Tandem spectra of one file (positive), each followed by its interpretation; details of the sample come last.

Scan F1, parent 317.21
79.0548 (37) C6H7+
81.0338 (76) C5H5O+
81.0703 (93) C6H9+
83.0498 (32)
93.0702 (70) C7H9+
95.0495 (100) C6H7O+
95.0859 (90) C7H11+
97.0652 (40)
105.0701 (32) C8H9+
107.0858 (68) C8H11+
109.1015 (46) C8H13+
119.0856 (51) C9H11+
121.1014 (76)
125.0597 (91)
133.1012 (43)
135.0803 (80) C9H11O+
135.1170 (33)
145.1008 (44)
147.1169 (33)
149.0961 (58) C10H13O+
159.1171 (41)
161.0962 (34)
177.1637 (59) C13H21+
253.1957 (45) C19H25+ (CH2O2 + H2O lost)
271.2055 (72) C19H27O+ (CH2O2 lost)
299.2000 (36) C20H27O2+ (H2O lost)
302.0419 (37)
317.2101 (33) C20H29O3+ precursor
Annotation: [M+H]+ of C20H28O3. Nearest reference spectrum 1-Naphthalenecarboxylic acid, 5-[2-(3-furanyl)ethyl]decahydro-1,4a-dimethyl-6-methylene-, (1S,4aS,5R)-, C=C1CCC2C(C)(C(=O)O)CCCC2(C)C1CCc1ccoc1; the fit is partial, so an isomer is as likely. RT 7.2 min.

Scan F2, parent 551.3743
69.0705 (28)
81.0340 (41)
81.0704 (100) C6H9+
93.0704 (67) C7H9+
95.0496 (37)
95.0860 (95) C7H11+
105.0702 (80) C8H9+
107.0859 (85) C8H11+
109.1015 (93) C8H13+
119.0857 (100) C9H11+
121.0650 (72) C8H9O+
121.1013 (87)
123.1169 (34) C9H15+
133.1013 (59)
135.1169 (57)
145.1013 (42)
147.1170 (93)
149.0962 (36) C10H13O+
149.1326 (52) C11H17+
159.1169 (46)
161.1324 (35) C12H17+
173.1326 (27) C13H17+
175.1475 (39) C13H19+
187.1123 (28)
201.1639 (52) C15H21+
203.1800 (64)
241.1590 (31)
285.1845 (27)
Annotation: C35H50O5, [M+H]+: C#CCOC(=O)C1(C)CCC2(C)CCC3(C)C(=C2C1)CC(=O)C1C2(C)CCC(OC(C)=O)C(C)(C)C2CCC13C or an isomer (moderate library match). RT 7.0 min.

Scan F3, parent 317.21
79.0546 (44) C6H7+
81.0339 (78) C5H5O+
81.0703 (91) C6H9+
83.0497 (33)
93.0702 (69) C7H9+
95.0494 (96) C6H7O+
95.0858 (100) C7H11+
97.0649 (48)
105.0701 (48) C8H9+
107.0857 (62) C8H11+
109.1015 (48) C8H13+
119.0856 (44) C9H11+
121.1013 (84)
125.0596 (84)
133.1010 (38)
135.0803 (74) C9H11O+
135.1169 (40)
145.1012 (41)
147.1169 (44)
149.0956 (57) C10H13O+
159.1165 (37)
161.0961 (34)
177.1637 (79) C13H21+
189.1277 (33)
253.1945 (45) C19H25+ (CH2O2 + H2O lost)
271.2053 (69) C19H27O+ (CH2O2 lost)
299.2001 (32) C20H27O2+ (H2O lost)
317.2107 (40) C20H29O3+ precursor
Annotation: C20H28O3, [M+H]+: 1-Naphthalenecarboxylic acid, 5-[2-(3-furanyl)ethyl]decahydro-1,4a-dimethyl-6-methylene-, (1S,4aS,5R)- or an isomer (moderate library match). C1CCC(C)(C(=O)O)C2CCC(=C)C(CCc3ccoc3)C12C The isomer 7-ethenyl-1,4a,7-trimethyl-6-oxo-2,3,4,8,8a,9,10,10a-octahydrophenanthrene-1-carboxylic acid (C=CC1(C)CC2CCC3C(C)(C(=O)O)CCCC3(C)C2=CC1=O) fits about as well. RT 7.1 min.

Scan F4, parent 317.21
69.0705 (29)
79.0546 (51) C6H7+
81.0339 (57) C5H5O+
81.0703 (84) C6H9+
83.0497 (29)
93.0702 (55) C7H9+
95.0495 (94) C6H7O+
95.0859 (100) C7H11+
97.0652 (41)
105.0702 (47) C8H9+
107.0857 (63) C8H11+
109.1014 (42) C8H13+
119.0856 (41) C9H11+
121.1012 (67)
125.0598 (83)
133.1014 (38)
135.0802 (63) C9H11O+
145.1011 (39)
147.1164 (39)
149.0960 (44) C10H13O+
159.1168 (28)
161.0963 (29)
177.1637 (62) C13H21+
253.1951 (49) C19H25+ (CH2O2 + H2O lost)
271.2052 (55) C19H27O+ (CH2O2 lost)
299.1996 (28)
302.0423 (38)
317.2104 (31) C20H29O3+ precursor
Annotation: Formula C20H28O3, ion [M+H]+. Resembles 1-Naphthalenecarboxylic acid, 5-[2-(3-furanyl)ethyl]decahydro-1,4a-dimethyl-6-methylene-, (1S,4aS,5R)- (o1ccc(CCC2C(=C)CCC3C(C)(C(=O)O)CCCC23C)c1) but not peak for peak; possibly an isomer. RT 7.3 min.

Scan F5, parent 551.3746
69.0704 (28)
81.0339 (35)
81.0703 (64) C6H9+
93.0701 (53) C7H9+
95.0495 (33)
95.0857 (93) C7H11+
105.0701 (93) C8H9+
107.0856 (77) C8H11+
109.1014 (84) C8H13+
119.0855 (90) C9H11+
121.0648 (60) C8H9O+
121.1010 (61)
123.1169 (39) C9H15+
133.1011 (59)
135.1167 (34)
145.1012 (35)
147.1166 (100)
149.1322 (31) C11H17+
159.1169 (28)
161.1319 (34) C12H17+
175.1481 (34) C13H19+
203.1794 (71)
241.1573 (24)
267.1743 (25)
285.1842 (60)
287.1640 (49)
331.1895 (60)
551.3721 (47) C35H51O5+ precursor
Annotation: C35H50O5, [M+H]+: C#CCOC(=O)C1(C)CCC2(C)CCC3(C)C(=C2C1)CC(=O)C1C2(C)CCC(OC(C)=O)C(C)(C)C2CCC13C or an isomer (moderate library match). RT 7.9 min.

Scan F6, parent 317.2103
69.0705 (27)
79.0548 (45) C6H7+
81.0340 (84) C5H5O+
81.0703 (83) C6H9+
83.0495 (30)
93.0702 (41) C7H9+
95.0495 (95) C6H7O+
95.0859 (100) C7H11+
97.0649 (38)
105.0701 (43) C8H9+
107.0859 (68) C8H11+
109.1011 (42) C8H13+
119.0855 (43) C9H11+
121.1010 (66)
125.0597 (77)
133.1011 (27)
135.0805 (66) C9H11O+
145.1011 (42)
147.1169 (42)
149.0962 (41) C10H13O+
159.1166 (31)
161.0959 (31)
161.1325 (28) C12H17+
177.1637 (80) C13H21+
253.1949 (50) C19H25+ (CH2O2 + H2O lost)
271.2052 (76) C19H27O+ (CH2O2 lost)
299.2003 (31) C20H27O2+ (H2O lost)
317.2099 (44) C20H29O3+ precursor
Annotation: Level 3: C20H28O3 | [M+H]+ | 1-Naphthalenecarboxylic acid, 5-[2-(3-furanyl)ethyl]decahydro-1,4a-dimethyl-6-methylene-, (1S,4aS,5R)- or isomer | C=C1CCC2C(C)(C(=O)O)CCCC2(C)C1CCc1ccoc1. RT 6.9 min.

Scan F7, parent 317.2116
69.0705 (23)
79.0548 (30) C6H7+
81.0340 (65) C5H5O+
81.0704 (64) C6H9+
93.0703 (45) C7H9+
95.0495 (100) C6H7O+
95.0859 (78) C7H11+
97.0651 (30)
105.0703 (29) C8H9+
107.0858 (50) C8H11+
109.1016 (32) C8H13+
119.0857 (32) C9H11+
121.1013 (57)
125.0599 (64)
133.1012 (26)
135.0805 (67) C9H11O+
135.1168 (30)
145.1013 (30)
147.1169 (25)
149.0961 (55) C10H13O+
149.1328 (24) C11H17+
159.1167 (24)
161.1324 (23) C12H17+
177.1638 (74) C13H21+
253.1950 (51) C19H25+ (CH2O2 + H2O lost)
271.2054 (86) C19H27O+ (CH2O2 lost)
299.2006 (26) C20H27O2+ (H2O lost)
317.2105 (31) C20H29O3+ precursor
Annotation: Level 3: C20H28O3 | [M+H]+ | 1-Naphthalenecarboxylic acid, 5-[2-(3-furanyl)ethyl]decahydro-1,4a-dimethyl-6-methylene-, (1S,4aS,5R)- or isomer | C=C1CCC2C(C)(C(=O)O)CCCC2(C)C1CCc1ccoc1. RT 6.9 min.

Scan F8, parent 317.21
69.0703 (30) C5H9+
79.0547 (39) C6H7+
81.0339 (76) C5H5O+
81.0704 (89) C6H9+
83.0497 (36) C5H7O+
93.0702 (57) C7H9+
95.0495 (96) C6H7O+
95.0858 (97) C7H11+
97.0649 (42) C6H9O+
105.0700 (39) C8H9+
107.0858 (59) C8H11+
109.1012 (52) C8H13+
119.0857 (43) C9H11+
121.1012 (92)
125.0597 (100) C7H9O2+
133.1011 (42)
135.0805 (70) C9H11O+
145.1010 (41)
147.1169 (33)
149.0960 (55) C10H13O+
159.1166 (37)
177.1634 (71) C13H21+
189.1273 (33) C13H17O+
189.1634 (32) C14H21+
253.1948 (48) C19H25+ (CH2O2 + H2O lost)
271.2055 (74) C19H27O+ (CH2O2 lost)
299.2005 (33) C20H27O2+ (H2O lost)
317.2118 (42) C20H29O3+ precursor
Annotation: Ion C20H29O3+; neutral C20H28O3, RDBE 7; structure open. RT 7.1 min.

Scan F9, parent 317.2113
79.0547 (41) C6H7+
81.0339 (67) C5H5O+
81.0704 (71) C6H9+
83.0495 (34)
93.0701 (58) C7H9+
95.0494 (100) C6H7O+
95.0859 (93) C7H11+
97.0652 (42)
105.0700 (55) C8H9+
107.0858 (64) C8H11+
109.1014 (48) C8H13+
119.0857 (41) C9H11+
121.1011 (68)
125.0600 (57)
133.1010 (37)
135.0806 (85) C9H11O+
145.1008 (42)
147.1170 (33)
149.0961 (46) C10H13O+
157.1007 (30) C12H13+
159.1171 (31)
161.0958 (28)
177.1639 (63) C13H21+
253.1947 (52) C19H25+ (CH2O2 + H2O lost)
271.2052 (64) C19H27O+ (CH2O2 lost)
299.1998 (35) C20H27O2+ (H2O lost)
302.0422 (32)
317.2108 (33) C20H29O3+ precursor
Annotation: Tentative: 1-Naphthalenecarboxylic acid, 5-[2-(3-furanyl)ethyl]decahydro-1,4a-dimethyl-6-methylene-, (1S,4aS,5R)- (C20H28O3, [M+H]+), C=C1CCC2C(C)(C(=O)O)CCCC2(C)C1CCc1ccoc1, or a close isomer. RT 7.7 min.

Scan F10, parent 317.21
69.0705 (21)
79.0548 (30) C6H7+
81.0340 (67) C5H5O+
81.0704 (56) C6H9+
93.0703 (33) C7H9+
95.0496 (100) C6H7O+
95.0860 (62) C7H11+
97.0653 (24)
105.0701 (27) C8H9+
107.0859 (48) C8H11+
109.1016 (27) C8H13+
121.1014 (57)
125.0598 (52)
133.1012 (31)
135.0805 (59) C9H11O+
135.1166 (22)
145.1017 (27)
147.1169 (23)
149.0963 (44) C10H13O+
149.1324 (19) C11H17+
159.1173 (23)
161.1323 (24) C12H17+
177.1639 (71) C13H21+
189.1274 (19)
253.1946 (46) C19H25+ (CH2O2 + H2O lost)
271.2054 (67) C19H27O+ (CH2O2 lost)
299.2001 (31) C20H27O2+ (H2O lost)
317.2107 (28) C20H29O3+ precursor
Annotation: Formula C20H28O3, ion [M+H]+. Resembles 1-Naphthalenecarboxylic acid, 5-[2-(3-furanyl)ethyl]decahydro-1,4a-dimethyl-6-methylene-, (1S,4aS,5R)- (C=C1CCC2C(C)(C(=O)O)CCCC2(C)C1CCc1ccoc1) but not peak for peak; possibly an isomer. RT 6.8 min.

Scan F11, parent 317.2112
79.0546 (51) C6H7+
81.0340 (71) C5H5O+
81.0703 (100) C6H9+
83.0496 (31)
93.0703 (70) C7H9+
95.0494 (83) C6H7O+
95.0858 (90) C7H11+
97.0652 (32)
105.0700 (40) C8H9+
107.0858 (68) C8H11+
109.1012 (49) C8H13+
119.0857 (38) C9H11+
121.1012 (71)
125.0598 (100)
133.1009 (47)
135.0803 (64) C9H11O+
135.1166 (31)
145.1009 (42)
147.1166 (45)
149.0961 (48) C10H13O+
159.1169 (34)
161.0962 (30)
177.1638 (57) C13H21+
253.1947 (43) C19H25+ (CH2O2 + H2O lost)
271.2052 (70) C19H27O+ (CH2O2 lost)
299.2002 (38) C20H27O2+ (H2O lost)
302.0417 (77)
317.2106 (37) C20H29O3+ precursor
Annotation: Level 3: C20H28O3 | [M+H]+ | 1-Naphthalenecarboxylic acid, 5-[2-(3-furanyl)ethyl]decahydro-1,4a-dimethyl-6-methylene-, (1S,4aS,5R)- or isomer | c1(CCC2C(=C)CCC3C(C)(C(=O)O)CCCC23C)ccoc1. RT 7.5 min.

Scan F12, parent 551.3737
69.0705 (28)
81.0339 (31)
81.0704 (75) C6H9+
93.0702 (55) C7H9+
95.0495 (28)
95.0858 (85) C7H11+
105.0701 (74) C8H9+
107.0857 (74) C8H11+
109.1014 (91) C8H13+
119.0856 (93) C9H11+
121.0650 (53) C8H9O+
121.1012 (63)
123.1170 (28) C9H15+
133.1012 (46)
135.1167 (48)
145.1011 (42)
147.1167 (100)
149.0958 (26) C10H13O+
149.1324 (54) C11H17+
159.1169 (25)
161.1323 (32) C12H17+
173.1322 (27) C13H17+
175.1480 (41) C13H19+
203.1793 (60)
241.1583 (31)
243.1736 (24)
285.1846 (32)
287.1640 (24)
Annotation: [M+H]+ of C35H50O5; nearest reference C#CCOC(=O)C1(C)CCC2(C)CCC3(C)C(=C2C1)CC(=O)C1C2(C)CCC(OC(C)=O)C(C)(C)C2CCC13C, or a close isomer. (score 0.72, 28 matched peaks). RT 7.0 min.

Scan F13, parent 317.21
67.0548 (33)
69.0705 (29)
79.0548 (39) C6H7+
81.0340 (50) C5H5O+
81.0704 (100) C6H9+
83.0496 (34)
93.0703 (60) C7H9+
95.0496 (77) C6H7O+
95.0859 (93) C7H11+
97.0652 (45)
105.0703 (43) C8H9+
107.0859 (65) C8H11+
109.1013 (41) C8H13+
119.0856 (44) C9H11+
121.1013 (71)
125.0599 (94)
133.1013 (32)
135.0804 (74) C9H11O+
135.1170 (31)
145.1009 (39)
147.1167 (30)
149.0961 (46) C10H13O+
159.1169 (34)
161.0963 (33)
177.1641 (46) C13H21+
253.1956 (41) C19H25+ (CH2O2 + H2O lost)
271.2054 (54) C19H27O+ (CH2O2 lost)
317.2112 (30) C20H29O3+ precursor
Annotation: C20H28O3, [M+H]+: 1-Naphthalenecarboxylic acid, 5-[2-(3-furanyl)ethyl]decahydro-1,4a-dimethyl-6-methylene-, (1S,4aS,5R)- or an isomer (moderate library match). C=C1CCC2C(C)(C(=O)O)CCCC2(C)C1CCc1ccoc1 The spectrum does not separate it from 7-ethenyl-1,4a,7-trimethyl-6-oxo-2,3,4,8,8a,9,10,10a-octahydrophenanthrene-1-carboxylic acid (C=CC1(C)CC2CCC3C(C)(C(=O)O)CCCC3(C)C2=CC1=O). RT 7.4 min.

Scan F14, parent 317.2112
79.0547 (26) C6H7+
81.0339 (70) C5H5O+
81.0704 (57) C6H9+
93.0701 (41) C7H9+
95.0495 (100) C6H7O+
95.0859 (61) C7H11+
97.0651 (25)
105.0701 (29) C8H9+
107.0858 (37) C8H11+
109.1013 (28) C8H13+
119.0857 (29) C9H11+
121.1012 (49)
125.0598 (47)
133.1011 (30)
135.0803 (53) C9H11O+
135.1169 (28)
145.1012 (28)
149.0960 (49) C10H13O+
159.1171 (24)
161.0961 (26)
161.1324 (20) C12H17+
163.1117 (20) C11H15O+
177.1637 (74) C13H21+
189.1640 (23) C14H21+
253.1948 (46) C19H25+ (CH2O2 + H2O lost)
271.2056 (69) C19H27O+ (CH2O2 lost)
299.1999 (23) C20H27O2+ (H2O lost)
317.2120 (31) C20H29O3+ precursor
Annotation: Level 3: C20H28O3 | [M+H]+ | 1-Naphthalenecarboxylic acid, 5-[2-(3-furanyl)ethyl]decahydro-1,4a-dimethyl-6-methylene-, (1S,4aS,5R)- or isomer | C=C1CCC2C(C)(C(=O)O)CCCC2(C)C1CCc1ccoc1. RT 6.8 min.

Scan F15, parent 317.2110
79.0546 (21) C6H7+
81.0340 (76) C5H5O+
81.0704 (57) C6H9+
93.0703 (35) C7H9+
95.0494 (100) C6H7O+
95.0858 (67) C7H11+
97.0652 (27)
105.0700 (22) C8H9+
107.0857 (44) C8H11+
109.1013 (31) C8H13+
121.0651 (22) C8H9O+
121.1012 (58)
125.0597 (52)
133.1009 (25)
135.0804 (61) C9H11O+
135.1166 (28)
145.1009 (31)
149.0961 (50) C10H13O+
159.1165 (21)
161.1323 (21) C12H17+
177.1636 (85) C13H21+
189.1272 (26)
189.1635 (27) C14H21+
197.1325 (25) C15H17+
253.1948 (47) C19H25+ (CH2O2 + H2O lost)
271.2054 (80) C19H27O+ (CH2O2 lost)
299.2006 (28) C20H27O2+ (H2O lost)
317.2111 (28) C20H29O3+ precursor
Annotation: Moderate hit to 1-Naphthalenecarboxylic acid, 5-[2-(3-furanyl)ethyl]decahydro-1,4a-dimethyl-6-methylene-, (1S,4aS,5R)-, C=C1CCC2C(C)(C(=O)O)CCCC2(C)C1CCc1ccoc1; C20H28O3 as [M+H]+. The formula is firmer than the structure. RT 6.7 min.

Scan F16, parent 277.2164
55.0549 (19) C4H7+
57.0706 (10) C4H9+
67.0548 (30) C5H7+
69.0704 (42) C5H9+
79.0547 (41) C6H7+
81.0703 (50) C6H9+
83.0858 (14) C6H11+
85.0652 (10) C5H9O+
91.0545 (13) C7H7+
93.0702 (90) C7H9+
95.0859 (54) C7H11+
97.1016 (13) C7H13+
105.0701 (18) C8H9+
107.0857 (74) C8H11+
109.1014 (37) C8H13+
119.0856 (23) C9H11+
121.1012 (59)
123.1168 (12) C9H15+
133.1010 (28)
135.1167 (55)
145.1010 (10)
147.1167 (20)
149.1323 (49) C11H17+
161.1325 (14) C12H17+
163.1479 (100) C12H19+
175.1481 (10) C13H19+
177.1634 (9)
277.2162 (13) C18H29O2+ precursor
Annotation: FA 18:3;O, C18H30O3, [M+H-H2O]+ (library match). RT 6.9 min.

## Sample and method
Species: Euphorbiaceae
Instrument: Q-Exactive Plus
Preparation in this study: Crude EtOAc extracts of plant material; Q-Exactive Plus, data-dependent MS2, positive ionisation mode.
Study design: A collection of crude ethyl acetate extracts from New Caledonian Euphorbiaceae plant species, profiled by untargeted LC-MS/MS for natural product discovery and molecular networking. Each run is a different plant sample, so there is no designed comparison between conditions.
Setting: New Caledonia
Material: plant crude extract
Extract: ethyl acetate
Method: Q-Exactive Plus, ddMS2, positive mode
Title: New Caledonian Euphorbiaceae part1
MassIVE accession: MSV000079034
